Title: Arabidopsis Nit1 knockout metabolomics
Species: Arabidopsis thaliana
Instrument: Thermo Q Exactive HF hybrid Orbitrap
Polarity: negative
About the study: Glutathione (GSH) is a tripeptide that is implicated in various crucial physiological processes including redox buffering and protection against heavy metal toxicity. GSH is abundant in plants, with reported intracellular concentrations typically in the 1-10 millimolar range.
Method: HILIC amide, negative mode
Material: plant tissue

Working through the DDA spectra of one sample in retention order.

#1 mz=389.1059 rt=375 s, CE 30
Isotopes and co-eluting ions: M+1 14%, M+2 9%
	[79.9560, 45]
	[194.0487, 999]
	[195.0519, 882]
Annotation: Ion formula C12H25N2O8S2-; adduct and structure open. This ion alone may not settle the call. Confidence 0.98.

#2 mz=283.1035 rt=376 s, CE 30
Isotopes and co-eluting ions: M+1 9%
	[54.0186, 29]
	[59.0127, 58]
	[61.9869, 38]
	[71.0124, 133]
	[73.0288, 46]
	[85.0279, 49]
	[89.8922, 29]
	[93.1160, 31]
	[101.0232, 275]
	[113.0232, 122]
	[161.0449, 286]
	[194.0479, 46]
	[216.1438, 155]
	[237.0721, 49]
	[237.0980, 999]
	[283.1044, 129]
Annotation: Ion formula C10H19O9-; adduct and structure open. Confidence 1.00.

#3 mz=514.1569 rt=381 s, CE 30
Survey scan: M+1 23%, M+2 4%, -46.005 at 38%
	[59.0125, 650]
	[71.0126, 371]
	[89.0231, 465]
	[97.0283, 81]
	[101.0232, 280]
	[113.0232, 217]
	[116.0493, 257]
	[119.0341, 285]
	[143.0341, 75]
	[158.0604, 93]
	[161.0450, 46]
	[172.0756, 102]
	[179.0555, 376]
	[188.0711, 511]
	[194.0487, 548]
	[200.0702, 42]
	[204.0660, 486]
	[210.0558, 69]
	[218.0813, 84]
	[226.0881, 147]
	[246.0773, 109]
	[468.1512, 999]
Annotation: Ion formula C22H28NO13-; adduct and structure open. Confidence 0.94.
